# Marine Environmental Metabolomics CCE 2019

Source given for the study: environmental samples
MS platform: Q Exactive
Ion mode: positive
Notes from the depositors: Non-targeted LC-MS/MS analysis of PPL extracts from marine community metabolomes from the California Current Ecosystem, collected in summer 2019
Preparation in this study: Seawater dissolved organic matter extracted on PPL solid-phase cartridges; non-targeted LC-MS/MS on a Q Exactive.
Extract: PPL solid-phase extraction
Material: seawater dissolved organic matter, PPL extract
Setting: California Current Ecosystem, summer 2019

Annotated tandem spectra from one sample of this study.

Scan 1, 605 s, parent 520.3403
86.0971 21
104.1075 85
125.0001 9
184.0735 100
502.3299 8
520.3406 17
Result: [M+H]+ of LPC 18:2, C26H50NO7P (rule-based lipid annotation). Double-bond position and branching are not determined.
Peak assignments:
520.3406 precursor
502.3299 C26H49NO6P+ loss of H2O
184.0735 C5H15NO4P+
125.0001 C2H6O4P+
104.1075 C5H14NO+
86.0971 C5H12N+

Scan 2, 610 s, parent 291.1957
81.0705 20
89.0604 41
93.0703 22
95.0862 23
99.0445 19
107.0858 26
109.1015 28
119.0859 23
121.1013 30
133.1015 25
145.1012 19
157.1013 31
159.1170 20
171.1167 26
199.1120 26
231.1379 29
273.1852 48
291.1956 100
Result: Composition C18H27O3+; not identified further.
Peak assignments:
291.1956 precursor
273.1852 C18H25O2+ loss of H2O
231.1379 C15H19O2+ loss of C3H8O
171.1167 C13H15+ loss of C5H12O3
159.1170 C12H15+ loss of C6H12O3
157.1013 C12H13+ loss of C6H14O3
119.0859 C9H11+ loss of C9H16O3
109.1015 C8H13+ loss of C10H14O3
107.0858 C8H11+ loss of C10H16O3
99.0445 C5H7O2+ loss of C13H20O
95.0862 C7H11+ loss of C11H16O3
93.0703 C7H9+ loss of C11H18O3
81.0705 C6H9+
Chance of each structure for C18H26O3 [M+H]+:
Inocoterone acetate, CCC1=C2CCC3(C)C(OC(C)=O)CCC3C2CCC1=O, p=0.12
CCC1OC2CC3OC(=O)CCCCC=CCC=CC2C31, p=0.04
CCC1OC2C3CC1C2C=CCC=CCCCCC(=O)O3, p=0.03
not listed, p=0.81

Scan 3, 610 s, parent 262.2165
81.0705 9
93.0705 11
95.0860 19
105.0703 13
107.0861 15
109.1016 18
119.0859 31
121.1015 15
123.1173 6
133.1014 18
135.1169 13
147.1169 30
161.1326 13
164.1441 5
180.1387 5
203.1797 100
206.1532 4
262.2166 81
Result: Composition C17H28NO+; not identified further.
Peak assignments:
262.2166 precursor
203.1797 C15H23+ loss of C2H5NO
180.1387 C11H18NO+ loss of C6H10
164.1441 C11H18N+ loss of C6H10O
161.1326 C12H17+ loss of C5H11NO
147.1169 C11H15+ loss of C6H13NO
135.1169 C10H15+ loss of C7H13NO
123.1173 C9H15+ loss of C8H13NO
119.0859 C9H11+ loss of C8H17NO
109.1016 C8H13+ loss of C9H15NO
107.0861 C8H11+ loss of C9H17NO
105.0703 C8H9+ loss of C9H19NO
95.0860 C7H11+ loss of C10H17NO
93.0705 C7H9+ loss of C10H19NO
81.0705 C6H9+ loss of C11H19NO

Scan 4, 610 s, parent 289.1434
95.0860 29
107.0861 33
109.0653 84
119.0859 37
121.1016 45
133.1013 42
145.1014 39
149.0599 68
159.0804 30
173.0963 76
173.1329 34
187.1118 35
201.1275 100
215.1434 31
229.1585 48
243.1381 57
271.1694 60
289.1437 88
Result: Composition C17H21O4+; not identified further.
Peak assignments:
289.1437 precursor
243.1381 C16H19O2+ loss of CH2O2
215.1434 C15H19O+ loss of C2H2O3
201.1275 C14H17O+ loss of C3H4O3
187.1118 C13H15O+ loss of C4H6O3
173.1329 C13H17+ loss of C4H4O4
173.0963 C12H13O+ loss of C5H8O3
159.0804 C11H11O+ loss of C6H10O3
149.0599 C9H9O2+ loss of C8H12O2
119.0859 C9H11+ loss of C8H10O4
109.0653 C7H9O+ loss of C10H12O3
107.0861 C8H11+ loss of C9H10O4
95.0860 C7H11+ loss of C10H10O4

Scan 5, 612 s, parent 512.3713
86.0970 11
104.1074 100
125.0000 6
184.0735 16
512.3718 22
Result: Composition C25H55NO7P+; not identified further. Class: Glycerophospholipids.
Peak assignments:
512.3718 precursor
184.0735 C5H15NO4P+
125.0000 C2H6O4P+
104.1074 C5H14NO+
86.0970 C5H12N+

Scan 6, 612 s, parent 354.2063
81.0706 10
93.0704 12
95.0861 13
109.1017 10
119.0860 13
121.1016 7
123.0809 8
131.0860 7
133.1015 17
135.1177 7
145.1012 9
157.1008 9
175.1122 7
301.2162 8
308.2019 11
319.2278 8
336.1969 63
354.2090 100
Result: Composition C22H28NO3+; not identified further.
Peak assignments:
354.2090 precursor
336.1969 C22H26NO2+ loss of H2O
308.2019 C21H26NO+ loss of CH2O2
175.1122 C12H15O+ loss of C10H13NO2
157.1008 C12H13+ loss of C10H15NO3
135.1177 C10H15+
131.0860 C10H11+
123.0809 C8H11O+
119.0860 C9H11+
109.1017 C8H13+
95.0861 C7H11+
93.0704 C7H9+
81.0706 C6H9+

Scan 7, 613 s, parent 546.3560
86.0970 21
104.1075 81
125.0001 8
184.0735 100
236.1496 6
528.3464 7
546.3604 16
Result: [M+H]+ of LPC 20:3, C28H52NO7P (rule-based lipid annotation).
Peak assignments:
546.3604 precursor
528.3464 C28H51NO6P+ loss of H2O
184.0735 C5H15NO4P+
125.0001 C2H6O4P+
104.1075 C5H14NO+
86.0970 C5H12N+

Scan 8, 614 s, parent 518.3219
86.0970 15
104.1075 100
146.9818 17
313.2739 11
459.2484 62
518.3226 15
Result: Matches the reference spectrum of LPC 16:0: C24H50NO7P, ion [M+Na]+. The spectrum gives chain length, not branching or attachment site. Compound class: lysophosphatidylcholine.
Peak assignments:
518.3226 precursor
459.2484 C21H41NaO7P+ loss of C3H9N
313.2739 C19H37O3+
146.9818 C2H5NaO4P+
104.1075 C5H14NO+
86.0970 C5H12N+

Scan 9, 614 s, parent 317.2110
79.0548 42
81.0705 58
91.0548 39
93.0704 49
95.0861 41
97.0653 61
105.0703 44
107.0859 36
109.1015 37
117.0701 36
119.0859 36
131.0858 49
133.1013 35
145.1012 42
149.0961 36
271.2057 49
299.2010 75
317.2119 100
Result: Composition C20H29O3+; not identified further.
Peak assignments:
317.2119 precursor
299.2010 C20H27O2+ loss of H2O
271.2057 C19H27O+ loss of CH2O2
149.0961 C10H13O+ loss of C10H16O2
131.0858 C10H11+ loss of C10H18O3
119.0859 C9H11+ loss of C11H18O3
117.0701 C9H9+
109.1015 C8H13+
107.0859 C8H11+
105.0703 C8H9+
97.0653 C6H9O+
95.0861 C7H11+
93.0704 C7H9+
91.0548 C7H7+
81.0705 C6H9+
79.0548 C6H7+

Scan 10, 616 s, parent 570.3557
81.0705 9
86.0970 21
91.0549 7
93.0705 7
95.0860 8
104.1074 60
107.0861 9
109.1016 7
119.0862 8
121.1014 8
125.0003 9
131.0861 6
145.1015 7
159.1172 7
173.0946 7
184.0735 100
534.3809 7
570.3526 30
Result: Level 3: LPC 22:5 | C30H52NO7P | [M+H]+.
Peak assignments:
570.3526 precursor
184.0735 C5H15NO4P+
159.1172 C12H15+
131.0861 C10H11+
125.0003 C2H6O4P+
119.0862 C9H11+
109.1016 C8H13+
107.0861 C8H11+
104.1074 C5H14NO+
95.0860 C7H11+
93.0705 C7H9+
91.0549 C7H7+
86.0970 C5H12N+
81.0705 C6H9+

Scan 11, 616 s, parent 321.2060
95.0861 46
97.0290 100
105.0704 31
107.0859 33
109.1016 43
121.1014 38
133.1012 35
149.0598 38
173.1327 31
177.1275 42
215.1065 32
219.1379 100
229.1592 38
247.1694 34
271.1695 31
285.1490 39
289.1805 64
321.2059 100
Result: Composition C19H29O4+; not identified further.
Peak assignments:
321.2059 precursor
289.1805 C18H25O3+ loss of CH4O
271.1695 C18H23O2+ loss of CH6O2
247.1694 C16H23O2+ loss of C3H6O2
229.1592 C16H21O+ loss of C3H8O3
219.1379 C14H19O2+ loss of C5H10O2
177.1275 C12H17O+ loss of C7H12O3
173.1327 C13H17+ loss of C6H12O4
149.0598 C9H9O2+ loss of C10H20O2
109.1016 C8H13+
107.0859 C8H11+
105.0704 C8H9+
97.0290 C5H5O2+
95.0861 C7H11+

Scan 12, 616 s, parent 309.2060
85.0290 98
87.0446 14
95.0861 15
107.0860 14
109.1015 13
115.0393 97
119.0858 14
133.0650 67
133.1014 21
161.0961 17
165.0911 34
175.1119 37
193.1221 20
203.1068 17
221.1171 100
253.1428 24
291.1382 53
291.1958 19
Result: Composition C18H29O4+; not identified further.
Peak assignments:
291.1958 C18H27O3+ loss of H2O
221.1171 C13H17O3+ loss of C5H12O
193.1221 C12H17O2+ loss of C6H12O2
175.1119 C12H15O+ loss of C6H14O3
165.0911 C10H13O2+ loss of C8H16O2
161.0961 C11H13O+ loss of C7H16O3
133.0650 C9H9O+ loss of C9H20O3
119.0858 C9H11+ loss of C9H18O4
115.0393 C5H7O3+ loss of C13H22O
109.1015 C8H13+
107.0860 C8H11+
95.0861 C7H11+
87.0446 C4H7O2+
85.0290 C4H5O2+

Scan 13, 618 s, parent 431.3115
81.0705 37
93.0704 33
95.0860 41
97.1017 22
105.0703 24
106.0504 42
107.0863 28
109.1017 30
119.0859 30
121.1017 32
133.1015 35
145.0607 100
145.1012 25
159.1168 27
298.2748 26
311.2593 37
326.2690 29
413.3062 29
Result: Ion C22H43N2O6+, likely [M+H]+ of C22H42N2O6; structure open. Class: Carboxylic acids and derivatives.
Peak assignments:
326.2690 C19H36NO3+ loss of C3H7NO3
311.2593 C19H35O3+ loss of C3H8N2O3
298.2748 C18H36NO2+ loss of C4H7NO4
159.1168 C12H15+
145.0607 C5H9N2O3+
119.0859 C9H11+
109.1017 C8H13+
107.0863 C8H11+
106.0504 C3H8NO3+
105.0703 C8H9+
97.1017 C7H13+
95.0860 C7H11+
93.0704 C7H9+
81.0705 C6H9+
Chance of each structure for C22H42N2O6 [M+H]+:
N-3-hydroxy-13-methyl-hexadecanoyl glycyl-serine, CC(C)CCCCCCCCCCCC(O)CC(=O)NCC(=O)NC(CO)C(=O)O, p=0.11
CCCCCCCCCCCCCCC(O)CC(=O)NCC(=O)NC(CO)C(=O)O (in silico), p=0.08
not listed, p=0.81

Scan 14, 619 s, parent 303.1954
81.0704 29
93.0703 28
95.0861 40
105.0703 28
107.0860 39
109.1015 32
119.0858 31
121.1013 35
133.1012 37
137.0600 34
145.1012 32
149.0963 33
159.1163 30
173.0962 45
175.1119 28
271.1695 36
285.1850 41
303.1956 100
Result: Composition C19H27O3+; not identified further.
Peak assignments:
303.1956 precursor
285.1850 C19H25O2+ loss of H2O
271.1695 C18H23O2+ loss of CH4O
175.1119 C12H15O+ loss of C7H12O2
173.0962 C12H13O+ loss of C7H14O2
149.0963 C10H13O+ loss of C9H14O2
137.0600 C8H9O2+ loss of C11H18O
119.0858 C9H11+ loss of C10H16O3
109.1015 C8H13+ loss of C11H14O3
107.0860 C8H11+ loss of C11H16O3
105.0703 C8H9+ loss of C11H18O3
95.0861 C7H11+
93.0703 C7H9+
81.0704 C6H9+

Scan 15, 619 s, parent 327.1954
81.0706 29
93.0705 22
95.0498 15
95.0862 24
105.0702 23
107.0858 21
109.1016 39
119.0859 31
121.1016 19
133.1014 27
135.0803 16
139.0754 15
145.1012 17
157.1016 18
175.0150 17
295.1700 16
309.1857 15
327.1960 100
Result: Composition C21H27O3+; not identified further.
Peak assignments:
327.1960 precursor
309.1857 C21H25O2+ loss of H2O
295.1700 C20H23O2+ loss of CH4O
157.1016 C12H13+ loss of C9H14O3
139.0754 C8H11O2+ loss of C13H16O
135.0803 C9H11O+ loss of C12H16O2
119.0859 C9H11+
109.1016 C8H13+
107.0858 C8H11+
105.0702 C8H9+
95.0862 C7H11+
95.0498 C6H7O+
93.0705 C7H9+
81.0706 C6H9+

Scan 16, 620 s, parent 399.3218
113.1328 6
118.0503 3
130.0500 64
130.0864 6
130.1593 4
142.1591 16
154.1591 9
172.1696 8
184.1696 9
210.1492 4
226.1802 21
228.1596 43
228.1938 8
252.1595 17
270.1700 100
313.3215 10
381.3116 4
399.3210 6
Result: Ion C22H43N2O4+, likely [M+H]+ of C22H42N2O4; structure open.
Peak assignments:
399.3210 precursor
381.3116 C22H41N2O3+ loss of H2O
313.3215 C19H41N2O+ loss of C3H2O3
270.1700 C14H24NO4+ loss of C8H19N
228.1596 C12H22NO3+ loss of C10H21NO
226.1802 C13H24NO2+ loss of C9H19NO2
210.1492 C12H20NO2+ loss of C10H23NO2
184.1696 C11H22NO+
172.1696 C10H22NO+
154.1591 C10H20N+
142.1591 C9H20N+
130.0864 C6H12NO2+
130.0500 C5H8NO3+
113.1328 C8H17+

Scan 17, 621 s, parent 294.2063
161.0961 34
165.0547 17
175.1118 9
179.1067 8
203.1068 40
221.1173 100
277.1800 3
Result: Composition C17H28NO3+; not identified further. Class: Benzene and substituted derivatives.
Peak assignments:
221.1173 C13H17O3+ loss of C4H11N
179.1067 C11H15O2+ loss of C6H13NO
175.1118 C12H15O+ loss of C5H13NO2
165.0547 C9H9O3+ loss of C8H19N
161.0961 C11H13O+ loss of C6H15NO2

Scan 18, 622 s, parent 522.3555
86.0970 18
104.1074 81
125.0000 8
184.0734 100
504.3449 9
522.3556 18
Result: Level 3: LPC 18:1 | C26H52NO7P | [M+H]+.
Peak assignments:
522.3556 precursor
504.3449 C26H51NO6P+ loss of H2O
184.0734 C5H15NO4P+
125.0000 C2H6O4P+
104.1074 C5H14NO+
86.0970 C5H12N+

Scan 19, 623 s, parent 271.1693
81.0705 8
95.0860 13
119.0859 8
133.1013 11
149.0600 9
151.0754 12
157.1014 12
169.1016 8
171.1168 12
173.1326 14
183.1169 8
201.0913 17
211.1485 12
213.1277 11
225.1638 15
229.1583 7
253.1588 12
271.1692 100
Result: Composition C18H23O2+; not identified further.
Peak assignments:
271.1692 precursor
253.1588 C18H21O+ loss of H2O
225.1638 C17H21+ loss of CH2O2
213.1277 C15H17O+ loss of C3H6O
211.1485 C16H19+ loss of C2H4O2
201.0913 C13H13O2+ loss of C5H10
183.1169 C14H15+ loss of C4H8O2
173.1326 C13H17+ loss of C5H6O2
171.1168 C13H15+ loss of C5H8O2
169.1016 C13H13+ loss of C5H10O2
157.1014 C12H13+ loss of C6H10O2
151.0754 C9H11O2+ loss of C9H12
149.0600 C9H9O2+ loss of C9H14
119.0859 C9H11+ loss of C9H12O2
95.0860 C7H11+ loss of C11H12O2
81.0705 C6H9+ loss of C12H14O2

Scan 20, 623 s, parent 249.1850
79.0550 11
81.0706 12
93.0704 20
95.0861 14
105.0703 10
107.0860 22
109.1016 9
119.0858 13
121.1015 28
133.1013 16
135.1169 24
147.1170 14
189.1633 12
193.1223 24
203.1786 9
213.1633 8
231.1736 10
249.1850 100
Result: Composition C16H25O2+; not identified further. May be an in-source fragment.
Peak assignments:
249.1850 precursor
193.1223 C12H17O2+ loss of C4H8
147.1170 C11H15+ loss of C5H10O2
135.1169 C10H15+ loss of C6H10O2
119.0858 C9H11+ loss of C7H14O2
109.1016 C8H13+ loss of C8H12O2
107.0860 C8H11+ loss of C8H14O2
105.0703 C8H9+ loss of C8H16O2
95.0861 C7H11+ loss of C9H14O2
93.0704 C7H9+ loss of C9H16O2
81.0706 C6H9+ loss of C10H16O2
79.0550 C6H7+ loss of C10H18O2

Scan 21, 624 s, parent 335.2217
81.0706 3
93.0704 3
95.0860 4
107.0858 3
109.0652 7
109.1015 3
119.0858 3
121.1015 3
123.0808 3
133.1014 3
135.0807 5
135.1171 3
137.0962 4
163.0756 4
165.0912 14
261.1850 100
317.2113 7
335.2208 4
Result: Composition C20H31O4+; not identified further.
Peak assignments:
335.2208 precursor
317.2113 C20H29O3+ loss of H2O
261.1850 C17H25O2+ loss of C3H6O2
165.0912 C10H13O2+ loss of C10H18O2
163.0756 C10H11O2+ loss of C10H20O2
137.0962 C9H13O+ loss of C11H18O3
135.0807 C9H11O+
109.0652 C7H9O+

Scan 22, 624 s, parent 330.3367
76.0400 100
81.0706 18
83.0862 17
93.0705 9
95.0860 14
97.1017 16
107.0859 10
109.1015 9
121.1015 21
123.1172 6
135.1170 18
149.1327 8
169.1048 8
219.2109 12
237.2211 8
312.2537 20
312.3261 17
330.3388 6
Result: Composition C20H44NO2+; not identified further.
Peak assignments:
330.3388 precursor
312.3261 C20H42NO+ loss of H2O
149.1327 C11H17+ loss of C9H27NO2
135.1170 C10H15+ loss of C10H29NO2
123.1172 C9H15+
109.1015 C8H13+
107.0859 C8H11+
97.1017 C7H13+
95.0860 C7H11+
93.0705 C7H9+
83.0862 C6H11+
81.0706 C6H9+

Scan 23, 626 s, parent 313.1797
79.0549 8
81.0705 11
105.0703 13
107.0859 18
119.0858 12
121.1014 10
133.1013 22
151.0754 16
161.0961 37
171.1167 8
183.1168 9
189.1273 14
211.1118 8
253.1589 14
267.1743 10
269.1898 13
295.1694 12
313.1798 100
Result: Composition C20H25O3+; not identified further.
Peak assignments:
313.1798 precursor
295.1694 C20H23O2+ loss of H2O
267.1743 C19H23O+ loss of CH2O2
253.1589 C18H21O+ loss of C2H4O2
211.1118 C15H15O+ loss of C5H10O2
189.1273 C13H17O+ loss of C7H8O2
183.1168 C14H15+ loss of C6H10O3
171.1167 C13H15+ loss of C7H10O3
161.0961 C11H13O+ loss of C9H12O2
151.0754 C9H11O2+ loss of C11H14O
119.0858 C9H11+ loss of C11H14O3
107.0859 C8H11+
105.0703 C8H9+
81.0705 C6H9+
79.0549 C6H7+

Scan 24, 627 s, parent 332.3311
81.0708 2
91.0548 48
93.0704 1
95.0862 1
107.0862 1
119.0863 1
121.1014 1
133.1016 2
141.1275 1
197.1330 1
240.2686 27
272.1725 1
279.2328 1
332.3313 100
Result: [M]+ of C23H42N: Benzyl-dimethyl-tetradecylammonium, CCCCCCCCCCCCCC[N+](C)(C)Cc1ccccc1, or an isomer much like it. Class: Benzene and substituted derivatives.
Peak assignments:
332.3313 precursor
240.2686 C16H34N+ loss of C7H8
91.0548 C7H7+
Chance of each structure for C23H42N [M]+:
Benzyl-dimethyl-tetradecylammonium, CCCCCCCCCCCCCC[N+](C)(C)Cc1ccccc1, p=0.96
not listed, p=0.04

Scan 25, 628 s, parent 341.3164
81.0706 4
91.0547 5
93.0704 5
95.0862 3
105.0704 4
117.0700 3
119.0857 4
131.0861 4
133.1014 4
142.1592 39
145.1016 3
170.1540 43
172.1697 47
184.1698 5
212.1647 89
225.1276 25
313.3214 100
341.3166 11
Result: Ion C20H41N2O2+, likely [M+H]+ of C20H40N2O2; structure open.
Peak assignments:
341.3166 precursor
313.3214 C19H41N2O+ loss of CO
212.1647 C12H22NO2+ loss of C8H19N
184.1698 C11H22NO+ loss of C9H19NO
172.1697 C10H22NO+ loss of C10H19NO
170.1540 C10H20NO+ loss of C10H21NO
142.1592 C9H20N+ loss of C11H21NO2
105.0704 C8H9+
93.0704 C7H9+
91.0547 C7H7+
81.0706 C6H9+

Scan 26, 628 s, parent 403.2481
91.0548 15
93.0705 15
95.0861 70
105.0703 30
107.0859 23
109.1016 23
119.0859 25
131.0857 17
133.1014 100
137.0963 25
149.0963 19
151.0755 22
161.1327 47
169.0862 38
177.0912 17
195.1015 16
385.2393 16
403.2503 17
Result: Composition C24H35O5+; not identified further.
Peak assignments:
403.2503 precursor
385.2393 C24H33O4+ loss of H2O
195.1015 C11H15O3+
177.0912 C11H13O2+
169.0862 C9H13O3+
161.1327 C12H17+
151.0755 C9H11O2+
149.0963 C10H13O+
137.0963 C9H13O+
131.0857 C10H11+
119.0859 C9H11+
109.1016 C8H13+
107.0859 C8H11+
105.0703 C8H9+
95.0861 C7H11+
93.0705 C7H9+
91.0548 C7H7+

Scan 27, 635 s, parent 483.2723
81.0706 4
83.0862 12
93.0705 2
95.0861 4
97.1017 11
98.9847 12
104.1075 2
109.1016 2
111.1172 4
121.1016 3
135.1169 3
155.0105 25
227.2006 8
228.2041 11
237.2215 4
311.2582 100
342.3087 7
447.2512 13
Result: Ion C22H44O9P+, likely [M+H]+ of C22H43O9P; structure open. Class: Glycerophospholipids.
Peak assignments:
447.2512 C22H40O7P+ loss of 2 H2O
311.2582 C19H35O3+ loss of C3H9O6P
237.2215 C16H29O+
227.2006 C14H27O2+
155.0105 C3H8O5P+
98.9847 H4O4P+
97.1017 C7H13+
83.0862 C6H11+
81.0706 C6H9+

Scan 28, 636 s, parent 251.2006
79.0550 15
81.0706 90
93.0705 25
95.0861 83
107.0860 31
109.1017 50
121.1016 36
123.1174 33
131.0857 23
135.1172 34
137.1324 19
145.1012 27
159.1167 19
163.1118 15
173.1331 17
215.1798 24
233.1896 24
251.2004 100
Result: Composition C16H27O2+; not identified further.
Peak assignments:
251.2004 precursor
215.1798 C16H23+ loss of 2 H2O
173.1331 C13H17+ loss of C3H10O2
163.1118 C11H15O+ loss of C5H12O
137.1324 C10H17+ loss of C6H10O2
135.1172 C10H15+ loss of C6H12O2
131.0857 C10H11+ loss of C6H16O2
123.1174 C9H15+ loss of C7H12O2
109.1017 C8H13+ loss of C8H14O2
107.0860 C8H11+ loss of C8H16O2
95.0861 C7H11+ loss of C9H16O2
93.0705 C7H9+ loss of C9H18O2
81.0706 C6H9+ loss of C10H18O2
79.0550 C6H7+ loss of C10H20O2

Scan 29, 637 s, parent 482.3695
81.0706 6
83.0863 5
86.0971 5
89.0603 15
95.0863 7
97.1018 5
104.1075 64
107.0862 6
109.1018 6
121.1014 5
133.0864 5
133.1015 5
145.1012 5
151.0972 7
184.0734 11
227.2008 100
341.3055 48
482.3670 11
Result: Composition C24H52NO8+; not identified further. Class: Fatty Acyls.
Peak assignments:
482.3670 precursor
341.3055 C21H41O3+ loss of C3H11NO5
227.2008 C14H27O2+
184.0734 C9H12O4+•
151.0972 C6H15O4+
109.1018 C8H13+
107.0862 C8H11+
97.1018 C7H13+
95.0863 C7H11+
89.0603 C4H9O2+
83.0863 C6H11+
81.0706 C6H9+
